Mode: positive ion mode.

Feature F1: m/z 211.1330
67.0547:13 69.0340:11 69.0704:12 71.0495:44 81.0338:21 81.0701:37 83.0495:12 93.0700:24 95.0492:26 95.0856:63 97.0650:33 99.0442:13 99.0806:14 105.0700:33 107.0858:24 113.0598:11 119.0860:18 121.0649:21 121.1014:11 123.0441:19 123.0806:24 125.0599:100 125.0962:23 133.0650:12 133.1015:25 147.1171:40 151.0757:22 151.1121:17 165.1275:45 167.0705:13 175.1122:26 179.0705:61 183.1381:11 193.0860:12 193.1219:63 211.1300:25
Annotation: Composition C12H19O3+; not identified further. Estimated probability 1.00. Retention time: 2.9 min.
Ranked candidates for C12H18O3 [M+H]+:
- Pestatheranone A, CCCC(=O)CCCC1=C(C)C(=O)OC1 0.15
- not listed 0.85
Annotated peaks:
- 67.0547: C5H7+
- 69.0340: C4H5O+
- 69.0704: C5H9+
- 71.0495: C4H7O+
- 81.0338: C5H5O+
- 81.0701: C6H9+
- 83.0495: C5H7O+
- 93.0700: C7H9+
- 95.0492: C6H7O+
- 95.0856: C7H11+
- 97.0650: C6H9O+
- 99.0442: C5H7O2+
- 99.0806: C6H11O+
- 105.0700: C8H9+
- 107.0858: C8H11+
- 113.0598: C6H9O2+ (C6H10O lost)
- 119.0860: C9H11+ (C3H8O3 lost)
- 121.0649: C8H9O+ (C4H10O2 lost)
- 121.1014: C9H13+ (C3H6O3 lost)
- 123.0441: C7H7O2+ (C5H12O lost)
- 123.0806: C8H11O+ (C4H8O2 lost)
- 125.0599: C7H9O2+ (C5H10O lost)
- 125.0962: C8H13O+ (C4H6O2 lost)
- 133.0650: C9H9O+ (C3H10O2 lost)
- 133.1015: C10H13+ (C2H6O3 lost)
- 147.1171: C11H15+ (CH2O2 + H2O lost)
- 151.0757: C9H11O2+ (C3H8O lost)
- 151.1121: C10H15O+ (C2H4O2 lost)
- 165.1275: C11H17O+ (CH2O2 lost)
- 167.0705: C9H11O3+ (C3H8 lost)
- 175.1122: C12H15O+ (2 H2O lost)
- 183.1381: C11H19O2+ (CO lost)
- 193.1219: C12H17O2+ (H2O lost)

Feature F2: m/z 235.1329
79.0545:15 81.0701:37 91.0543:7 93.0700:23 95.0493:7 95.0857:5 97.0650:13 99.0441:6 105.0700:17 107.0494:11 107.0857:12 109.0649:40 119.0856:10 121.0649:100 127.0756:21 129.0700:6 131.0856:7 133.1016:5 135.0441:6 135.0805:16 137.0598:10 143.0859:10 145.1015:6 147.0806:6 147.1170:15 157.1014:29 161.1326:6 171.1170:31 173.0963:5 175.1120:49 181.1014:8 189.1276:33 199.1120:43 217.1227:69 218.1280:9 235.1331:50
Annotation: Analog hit: Rupestonic acid | C=C(C(=O)O)C1CCC(C)C2CC(=O)C(C)=C2C1 | [M+H]+ | delta -14.0157 | -CH2. Ion C14H19O3+, neutral C14H18O3. Most simply one CH2 fewer (demethylated form or lower homolog), position undetermined. Treat the relationship as a lead only. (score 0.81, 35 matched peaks). Retention time: 2.9 min.
Annotated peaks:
- 79.0545: C6H7+
- 81.0701: C6H9+
- 91.0543: C7H7+
- 93.0700: C7H9+
- 95.0493: C6H7O+
- 95.0857: C7H11+
- 97.0650: C6H9O+
- 105.0700: C8H9+
- 107.0494: C7H7O+
- 107.0857: C8H11+
- 109.0649: C7H9O+
- 119.0856: C9H11+
- 121.0649: C8H9O+
- 129.0700: C10H9+
- 131.0856: C10H11+
- 133.1016: C10H13+
- 135.0805: C9H11O+
- 143.0859: C11H11+ (C3H8O3 lost)
- 145.1015: C11H13+ (C3H6O3 lost)
- 147.0806: C10H11O+ (C4H8O2 lost)
- 147.1170: C11H15+ (C3H4O3 lost)
- 157.1014: C12H13+ (C2H6O3 lost)
- 161.1326: C12H17+ (C2H2O3 lost)
- 171.1170: C13H15+ (CH2O2 + H2O lost)
- 173.0963: C12H13O+ (C2H6O2 lost)
- 175.1120: C12H15O+ (C2H4O2 lost)
- 181.1014: C14H13+ (3 H2O lost)
- 189.1276: C13H17O+ (CH2O2 lost)
- 199.1120: C14H15O+ (2 H2O lost)
- 217.1227: C14H17O2+ (H2O lost)
- 235.1331: precursor

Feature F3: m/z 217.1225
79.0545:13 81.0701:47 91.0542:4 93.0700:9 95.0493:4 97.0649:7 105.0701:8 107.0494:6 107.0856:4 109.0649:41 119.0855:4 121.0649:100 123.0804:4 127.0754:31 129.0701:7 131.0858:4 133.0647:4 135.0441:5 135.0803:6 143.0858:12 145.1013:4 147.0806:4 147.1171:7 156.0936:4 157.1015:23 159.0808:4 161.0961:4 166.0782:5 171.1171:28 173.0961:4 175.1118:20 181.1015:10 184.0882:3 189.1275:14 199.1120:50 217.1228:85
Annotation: Composition C14H17O2+; not identified further. Estimated probability 0.99. Retention time: 2.9 min.
Annotated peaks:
- 79.0545: C6H7+
- 81.0701: C6H9+
- 93.0700: C7H9+
- 95.0493: C6H7O+
- 97.0649: C6H9O+
- 105.0701: C8H9+
- 107.0494: C7H7O+
- 109.0649: C7H9O+
- 121.0649: C8H9O+ (C6H8O lost)
- 127.0754: C7H11O2+ (C7H6 lost)
- 129.0701: C10H9+ (C4H8O2 lost)
- 135.0441: C8H7O2+ (C6H10 lost)
- 135.0803: C9H11O+ (C5H6O lost)
- 143.0858: C11H11+ (C3H6O2 lost)
- 145.1013: C11H13+ (C3H4O2 lost)
- 147.0806: C10H11O+ (C4H6O lost)
- 147.1171: C11H15+ (C3H2O2 lost)
- 157.1015: C12H13+ (C2H4O2 lost)
- 159.0808: C11H11O+ (C3H6O lost)
- 171.1171: C13H15+ (CH2O2 lost)
- 175.1118: C12H15O+ (C2H2O lost)
- 181.1015: C14H13+ (2 H2O lost)
- 189.1275: C13H17O+ (CO lost)
- 199.1120: C14H15O+ (H2O lost)
- 217.1228: precursor

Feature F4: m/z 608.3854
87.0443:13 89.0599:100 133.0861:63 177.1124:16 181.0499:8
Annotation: C26H54O14, seen as [M+NH4]+; assigned to HO-PEG13-OH, OCCOCCOCCOCCOCCOCCOCCOCCOCCOCCOCCOCCOCCO. Likely class: Organooxygen compounds. Estimated probability 0.96. Retention time: 2.9 min.
Ranked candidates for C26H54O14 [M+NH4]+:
- HO-PEG13-OH, OCCOCCOCCOCCOCCOCCOCCOCCOCCOCCOCCOCCOCCO 0.96
- not listed 0.04
Annotated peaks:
- 87.0443: C4H7O2+
- 89.0599: C4H9O2+ (*CCOCCO)
- 133.0861: C6H13O3+ (*CCOCCOCCO)
- 177.1124: C8H17O4+ (*CCOCCOCCOCCO)
- 181.0499: C9H9O4+

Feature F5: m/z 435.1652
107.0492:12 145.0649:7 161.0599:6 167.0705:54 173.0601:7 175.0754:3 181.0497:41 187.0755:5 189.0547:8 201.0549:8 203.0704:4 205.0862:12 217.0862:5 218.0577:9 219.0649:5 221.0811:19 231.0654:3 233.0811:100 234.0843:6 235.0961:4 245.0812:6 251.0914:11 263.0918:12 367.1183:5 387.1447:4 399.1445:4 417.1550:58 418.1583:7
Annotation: C22H27O9+; most likely C22H26O9 as [M+H]+. No structure assigned. Likely class: Furanoid lignans. Estimated probability 1.00. Retention time: 2.9 min.
Ranked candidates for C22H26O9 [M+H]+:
- Ciwujiatone, COc1cc(C(=O)C2COC(c3cc(OC)c(O)c(OC)c3)C2CO)cc(OC)c1O 0.45
- COc1cc(C2OCC3C2COC3(O)c2cc(OC)c(O)c(OC)c2)cc(OC)c1O (in silico) 0.03
- not listed 0.52
Annotated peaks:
- 107.0492: C7H7O+
- 145.0649: C10H9O+
- 161.0599: C10H9O2+
- 167.0705: C9H11O3+
- 173.0601: C11H9O2+
- 181.0497: C9H9O4+
- 187.0755: C12H11O2+
- 189.0547: C11H9O3+
- 201.0549: C12H9O3+
- 203.0704: C12H11O3+
- 205.0862: C12H13O3+
- 217.0862: C13H13O3+
- 219.0649: C12H11O4+
- 221.0811: C12H13O4+
- 233.0811: C13H13O4+
- 245.0812: C14H13O4+
- 251.0914: C13H15O5+
- 263.0918: C14H15O5+
- 367.1183: C21H19O6+ (CH8O3 lost)
- 387.1447: C21H23O7+ (CH4O2 lost)
- 417.1550: C22H25O8+ (H2O lost)

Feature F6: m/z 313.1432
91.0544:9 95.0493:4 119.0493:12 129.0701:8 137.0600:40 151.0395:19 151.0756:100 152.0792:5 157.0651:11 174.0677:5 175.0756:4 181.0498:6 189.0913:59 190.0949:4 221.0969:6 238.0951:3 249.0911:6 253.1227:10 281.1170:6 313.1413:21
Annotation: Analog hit: 1-(4-hydroxy-3-methoxyphenyl)-6-methoxy-2,3-dimethyl-3,4-dihydro-1H-naphthalene-2,7-diol | COc1cc(C2c3cc(O)c(OC)cc3CC(C)C2(C)O)ccc1O | [M+H-H2O]+ | delta -14.0157 | -CH2. That gives C19H21O4+. The scaffold is a hypothesis. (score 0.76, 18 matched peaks). Retention time: 3.0 min.
Annotated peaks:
- 91.0544: C7H7+
- 119.0493: C8H7O+
- 129.0701: C10H9+
- 137.0600: C8H9O2+
- 151.0756: C9H11O2+
- 157.0651: C11H9O+
- 175.0756: C11H11O2+
- 189.0913: C12H13O2+
- 313.1413: precursor

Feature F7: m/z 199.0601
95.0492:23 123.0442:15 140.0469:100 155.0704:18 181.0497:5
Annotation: Level 2: Syringic acid | C9H10O5 | [M+H]+ | OC(=O)c1cc(OC)c(O)c(OC)c1. Belongs to Benzenoids / Benzene and substituted derivatives. Retention time: 3.0 min.
Annotated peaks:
- 95.0492: C6H7O+
- 123.0442: C7H7O2+ (C2H4O3 lost)
- 140.0469: C7H8O3+•
- 155.0704: C8H11O3+ (CO2 lost)
- 181.0497: C9H9O4+ (H2O lost)

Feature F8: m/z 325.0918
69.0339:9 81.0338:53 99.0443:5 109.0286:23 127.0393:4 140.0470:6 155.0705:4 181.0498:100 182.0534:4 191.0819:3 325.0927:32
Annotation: Composition C15H17O8+; not identified further. Estimated probability 0.98. Retention time: 3.0 min.
Ranked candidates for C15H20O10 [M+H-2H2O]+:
- COc1cc(C(=O)OCC2OC(O)C(O)C(O)C2O)cc(OC)c1O 0.28
- not listed 0.72
Annotated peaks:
- 69.0339: C4H5O+
- 81.0338: C5H5O+
- 99.0443: C5H7O2+
- 109.0286: C6H5O2+
- 127.0393: C6H7O3+
- 155.0705: C8H11O3+
- 181.0498: C9H9O4+
- 325.0927: precursor

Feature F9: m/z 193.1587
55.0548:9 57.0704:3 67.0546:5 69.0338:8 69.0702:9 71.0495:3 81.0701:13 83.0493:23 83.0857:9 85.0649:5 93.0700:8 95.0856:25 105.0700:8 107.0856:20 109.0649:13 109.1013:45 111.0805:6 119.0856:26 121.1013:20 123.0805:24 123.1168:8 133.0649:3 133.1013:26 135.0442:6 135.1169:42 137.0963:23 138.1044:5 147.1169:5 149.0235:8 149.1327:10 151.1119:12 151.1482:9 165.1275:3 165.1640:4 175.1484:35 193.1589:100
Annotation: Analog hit: 12-Hydroxy lauric acid | O=C(O)CCCCCCCCCCCO | [M+H-2H2O]+ | delta +12.0000 | +C. That gives C13H21O+. The link is tentative. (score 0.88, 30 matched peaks). Retention time: 3.0 min.
Annotated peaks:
- 55.0548: C4H7+
- 57.0704: C4H9+
- 67.0546: C5H7+
- 69.0338: C4H5O+
- 69.0702: C5H9+
- 71.0495: C4H7O+
- 81.0701: C6H9+
- 83.0493: C5H7O+
- 83.0857: C6H11+
- 85.0649: C5H9O+
- 93.0700: C7H9+
- 95.0856: C7H11+ (C6H10O lost)
- 105.0700: C8H9+ (C5H12O lost)
- 107.0856: C8H11+ (C5H10O lost)
- 109.0649: C7H9O+ (C6H12 lost)
- 109.1013: C8H13+ (C5H8O lost)
- 111.0805: C7H11O+ (C6H10 lost)
- 119.0856: C9H11+ (C4H10O lost)
- 121.1013: C9H13+ (C4H8O lost)
- 123.0805: C8H11O+ (C5H10 lost)
- 123.1168: C9H15+ (C4H6O lost)
- 133.1013: C10H13+ (C3H8O lost)
- 135.1169: C10H15+ (C3H6O lost)
- 137.0963: C9H13O+ (C4H8 lost)
- 147.1169: C11H15+ (C2H6O lost)
- 149.1327: C11H17+ (C2H4O lost)
- 151.1119: C10H15O+ (C3H6 lost)
- 151.1482: C11H19+ (C2H2O lost)
- 175.1484: C13H19+ (H2O lost)
- 193.1589: precursor

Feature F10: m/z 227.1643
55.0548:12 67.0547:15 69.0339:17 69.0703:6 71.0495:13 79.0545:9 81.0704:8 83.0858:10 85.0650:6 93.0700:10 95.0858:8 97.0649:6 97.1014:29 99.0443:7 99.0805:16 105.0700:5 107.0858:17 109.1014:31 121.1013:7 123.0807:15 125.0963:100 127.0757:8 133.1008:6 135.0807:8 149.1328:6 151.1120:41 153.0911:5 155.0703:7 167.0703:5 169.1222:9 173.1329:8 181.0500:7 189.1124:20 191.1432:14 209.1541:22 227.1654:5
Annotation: Composition C13H23O3+; not identified further. Estimated probability 1.00. Retention time: 3.0 min.
Annotated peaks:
- 55.0548: C4H7+
- 67.0547: C5H7+
- 69.0339: C4H5O+
- 69.0703: C5H9+
- 71.0495: C4H7O+
- 79.0545: C6H7+
- 81.0704: C6H9+
- 83.0858: C6H11+
- 85.0650: C5H9O+
- 93.0700: C7H9+
- 95.0858: C7H11+
- 97.0649: C6H9O+
- 97.1014: C7H13+
- 99.0443: C5H7O2+
- 99.0805: C6H11O+
- 105.0700: C8H9+
- 107.0858: C8H11+
- 109.1014: C8H13+
- 121.1013: C9H13+
- 123.0807: C8H11O+
- 125.0963: C8H13O+
- 127.0757: C7H11O2+
- 133.1008: C10H13+ (C3H10O3 lost)
- 149.1328: C11H17+ (C2H6O3 lost)
- 151.1120: C10H15O+ (C3H8O2 lost)
- 153.0911: C9H13O2+ (C4H10O lost)
- 155.0703: C8H11O3+ (C5H12 lost)
- 169.1222: C10H17O2+ (C3H6O lost)
- 173.1329: C13H17+ (3 H2O lost)
- 191.1432: C13H19O+ (2 H2O lost)
- 209.1541: C13H21O2+ (H2O lost)
- 227.1654: precursor

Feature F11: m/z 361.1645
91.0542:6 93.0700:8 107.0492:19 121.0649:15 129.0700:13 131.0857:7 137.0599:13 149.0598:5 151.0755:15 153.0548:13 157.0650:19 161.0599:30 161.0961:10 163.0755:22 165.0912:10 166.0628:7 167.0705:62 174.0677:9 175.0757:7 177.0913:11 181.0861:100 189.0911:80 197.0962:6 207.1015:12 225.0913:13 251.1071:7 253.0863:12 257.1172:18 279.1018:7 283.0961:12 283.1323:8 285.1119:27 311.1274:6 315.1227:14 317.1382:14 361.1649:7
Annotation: Composition C20H25O6+; not identified further. Estimated probability 1.00. Retention time: 3.0 min.
Annotated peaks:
- 91.0542: C7H7+
- 93.0700: C7H9+
- 107.0492: C7H7O+
- 121.0649: C8H9O+
- 129.0700: C10H9+
- 131.0857: C10H11+
- 137.0599: C8H9O2+
- 149.0598: C9H9O2+
- 151.0755: C9H11O2+
- 153.0548: C8H9O3+
- 157.0650: C11H9O+
- 161.0599: C10H9O2+
- 161.0961: C11H13O+
- 163.0755: C10H11O2+
- 165.0912: C10H13O2+
- 167.0705: C9H11O3+
- 175.0757: C11H11O2+
- 177.0913: C11H13O2+
- 181.0861: C10H13O3+
- 189.0911: C12H13O2+
- 197.0962: C14H13O+
- 207.1015: C12H15O3+
- 225.0913: C15H13O2+
- 251.1071: C17H15O2+
- 257.1172: C16H17O3+
- 279.1018: C18H15O3+ (C2H10O3 lost)
- 283.0961: C17H15O4+ (C3H10O2 lost)
- 283.1323: C18H19O3+ (C2H6O3 lost)
- 285.1119: C17H17O4+ (C3H8O2 lost)
- 311.1274: C19H19O4+ (CH6O2 lost)
- 315.1227: C18H19O5+ (C2H6O lost)
- 317.1382: C18H21O5+ (C2H4O lost)
- 361.1649: precursor

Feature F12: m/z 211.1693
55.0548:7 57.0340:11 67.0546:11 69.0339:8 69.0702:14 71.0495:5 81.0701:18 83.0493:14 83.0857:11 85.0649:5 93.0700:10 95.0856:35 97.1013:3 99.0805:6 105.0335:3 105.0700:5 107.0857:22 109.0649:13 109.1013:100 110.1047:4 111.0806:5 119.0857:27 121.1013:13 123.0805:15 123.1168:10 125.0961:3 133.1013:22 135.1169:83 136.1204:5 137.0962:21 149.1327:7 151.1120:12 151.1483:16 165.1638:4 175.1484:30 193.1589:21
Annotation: Level 3: related to the [M+H-H2O]+ ion of 12-Hydroxy lauric acid, O=C(O)CCCCCCCCCCCO, with +C (+12.0000 Da). That gives C13H23O2+. The scaffold is a hypothesis. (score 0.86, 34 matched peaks). Retention time: 3.0 min.
Annotated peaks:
- 55.0548: C4H7+
- 57.0340: C3H5O+
- 67.0546: C5H7+
- 69.0339: C4H5O+
- 69.0702: C5H9+
- 71.0495: C4H7O+
- 81.0701: C6H9+
- 83.0493: C5H7O+
- 83.0857: C6H11+
- 85.0649: C5H9O+
- 93.0700: C7H9+
- 95.0856: C7H11+
- 97.1013: C7H13+
- 99.0805: C6H11O+
- 105.0700: C8H9+
- 107.0857: C8H11+
- 109.0649: C7H9O+
- 109.1013: C8H13+
- 111.0806: C7H11O+
- 121.1013: C9H13+ (C4H10O2 lost)
- 123.0805: C8H11O+ (C5H12O lost)
- 123.1168: C9H15+ (C4H8O2 lost)
- 125.0961: C8H13O+ (C5H10O lost)
- 133.1013: C10H13+ (C3H10O2 lost)
- 135.1169: C10H15+ (C3H8O2 lost)
- 137.0962: C9H13O+ (C4H10O lost)
- 151.1120: C10H15O+ (C3H8O lost)
- 151.1483: C11H19+ (C2H4O2 lost)
- 175.1484: C13H19+ (2 H2O lost)
- 193.1589: C13H21O+ (H2O lost)

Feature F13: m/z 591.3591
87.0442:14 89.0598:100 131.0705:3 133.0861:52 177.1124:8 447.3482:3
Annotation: Neutral formula C26H54O14 ([M+H]+); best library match HO-PEG13-OH, SMILES OCCOCCOCCOCCOCCOCCOCCOCCOCCOCCOCCOCCOCCO. Retention time: 3.0 min.
Annotated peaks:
- 87.0442: C4H7O2+
- 89.0598: C4H9O2+ (*CCOCCO)
- 131.0705: C6H11O3+
- 133.0861: C6H13O3+ (*CCOCCOCCO)
- 177.1124: C8H17O4+ (*CCOCCOCCOCCO)

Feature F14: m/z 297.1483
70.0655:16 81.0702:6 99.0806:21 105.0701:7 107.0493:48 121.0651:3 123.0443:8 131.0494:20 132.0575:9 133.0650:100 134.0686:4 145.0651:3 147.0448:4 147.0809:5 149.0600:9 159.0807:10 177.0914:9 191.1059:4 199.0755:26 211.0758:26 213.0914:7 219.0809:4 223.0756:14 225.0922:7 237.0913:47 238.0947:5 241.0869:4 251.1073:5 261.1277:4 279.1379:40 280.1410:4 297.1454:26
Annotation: The ion is best explained as C19H21O3+. Retention time: 3.0 min.
Annotated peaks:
- 81.0702: C6H9+
- 99.0806: C6H11O+
- 105.0701: C8H9+
- 107.0493: C7H7O+
- 123.0443: C7H7O2+
- 131.0494: C9H7O+
- 133.0650: C9H9O+
- 147.0448: C9H7O2+
- 147.0809: C10H11O+
- 149.0600: C9H9O2+
- 159.0807: C11H11O+
- 177.0914: C11H13O2+
- 199.0755: C13H11O2+ (C6H10O lost)
- 211.0758: C14H11O2+ (C5H10O lost)
- 213.0914: C14H13O2+ (C5H8O lost)
- 219.0809: C16H11O+ (C3H10O2 lost)
- 223.0756: C15H11O2+ (C4H10O lost)
- 225.0922: C15H13O2+ (C4H8O lost)
- 237.0913: C16H13O2+ (C3H8O lost)
- 251.1073: C17H15O2+ (C2H6O lost)
- 261.1277: C19H17O+ (2 H2O lost)
- 279.1379: C19H19O2+ (H2O lost)

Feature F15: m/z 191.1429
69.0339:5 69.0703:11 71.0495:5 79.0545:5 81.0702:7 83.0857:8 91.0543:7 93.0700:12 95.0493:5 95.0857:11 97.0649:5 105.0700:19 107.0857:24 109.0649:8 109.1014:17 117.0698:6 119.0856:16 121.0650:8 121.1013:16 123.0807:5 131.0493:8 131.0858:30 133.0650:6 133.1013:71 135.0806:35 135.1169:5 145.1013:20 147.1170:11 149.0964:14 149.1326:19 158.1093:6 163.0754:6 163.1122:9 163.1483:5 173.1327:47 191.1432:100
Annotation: Composition C13H19O+; not identified further. Estimated probability 1.00. Retention time: 3.1 min.
Annotated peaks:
- 69.0339: C4H5O+
- 69.0703: C5H9+
- 71.0495: C4H7O+
- 79.0545: C6H7+
- 81.0702: C6H9+
- 83.0857: C6H11+
- 91.0543: C7H7+
- 93.0700: C7H9+ (C6H10O lost)
- 95.0493: C6H7O+ (C7H12 lost)
- 95.0857: C7H11+ (C6H8O lost)
- 97.0649: C6H9O+ (C7H10 lost)
- 105.0700: C8H9+ (C5H10O lost)
- 107.0857: C8H11+ (C5H8O lost)
- 109.0649: C7H9O+ (C6H10 lost)
- 109.1014: C8H13+ (C5H6O lost)
- 117.0698: C9H9+ (C4H10O lost)
- 119.0856: C9H11+ (C4H8O lost)
- 121.0650: C8H9O+ (C5H10 lost)
- 121.1013: C9H13+ (C4H6O lost)
- 123.0807: C8H11O+ (C5H8 lost)
- 131.0858: C10H11+ (C3H8O lost)
- 133.0650: C9H9O+ (C4H10 lost)
- 133.1013: C10H13+ (C3H6O lost)
- 135.0806: C9H11O+ (C4H8 lost)
- 135.1169: C10H15+ (C3H4O lost)
- 145.1013: C11H13+ (C2H6O lost)
- 147.1170: C11H15+ (C2H4O lost)
- 149.0964: C10H13O+ (C3H6 lost)
- 149.1326: C11H17+ (C2H2O lost)
- 163.1122: C11H15O+ (C2H4 lost)
- 163.1483: C12H19+ (CO lost)
- 173.1327: C13H17+ (H2O lost)
- 191.1432: precursor

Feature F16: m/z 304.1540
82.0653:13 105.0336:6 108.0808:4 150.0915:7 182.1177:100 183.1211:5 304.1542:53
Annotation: [M+H]+, C17H21NO4, C(=O)(OC)C1C(OC(=O)c2ccccc2)CC2CCC1N2C, Cocaine [level 2]. Retention time: 3.1 min.
Annotated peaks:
- 82.0653: C5H8N+
- 105.0336: C7H5O+ benzoyl
- 108.0808: C7H10N+
- 150.0915: C9H12NO+
- 182.1177: C10H16NO2+ (*C1CC2CCC(C1C(=O)OC)N2C)
- 304.1542: precursor

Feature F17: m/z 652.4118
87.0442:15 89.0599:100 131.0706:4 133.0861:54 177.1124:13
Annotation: Level 3: C28H58O15 | [M+NH4]+ | HO-PEG14-OH or isomer | OCCOCCOCCOCCOCCOCCOCCOCCOCCOCCOCCOCCOCCOCCO. Retention time: 3.1 min.
Annotated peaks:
- 87.0442: C4H7O2+
- 89.0599: C4H9O2+
- 131.0706: C6H11O3+
- 133.0861: C6H13O3+
- 177.1124: C8H17O4+

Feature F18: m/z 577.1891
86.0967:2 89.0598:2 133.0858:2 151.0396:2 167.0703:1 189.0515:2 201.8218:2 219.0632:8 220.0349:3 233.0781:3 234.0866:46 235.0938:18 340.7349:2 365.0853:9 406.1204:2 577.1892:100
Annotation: C26H34NaO13+; most likely C26H34O13 as [M+Na]+. No structure assigned. Likely class: Tannins. Estimated probability 0.96. Retention time: 3.1 min.
Ranked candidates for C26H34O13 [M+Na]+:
- COc1cc(C(=O)OCC2OC(Oc3c(OC)cc(CCCO)cc3OC)C(O)C(O)C2O)cc(OC)c1O (in silico) 0.20
- not listed 0.80
Annotated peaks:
- 133.0858: C6H13O3+
- 151.0396: C8H7O3+
- 219.0632: C10H12NaO4+
- 233.0781: C11H14NaO4+
- 234.0866: C11H15NaO4+•
- 235.0938: C11H16NaO4+
- 365.0853: C15H18NaO9+
- 577.1892: precursor

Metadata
Source: Homo sapiens
Acquired on: Q Exactive
Preparation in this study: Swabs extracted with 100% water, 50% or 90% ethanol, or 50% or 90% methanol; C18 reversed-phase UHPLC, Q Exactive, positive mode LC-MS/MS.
Material: feces
Extract: 90% ethanol
Method: C18 RP-UHPLC Q Exactive positive
Swab type: S2
Title: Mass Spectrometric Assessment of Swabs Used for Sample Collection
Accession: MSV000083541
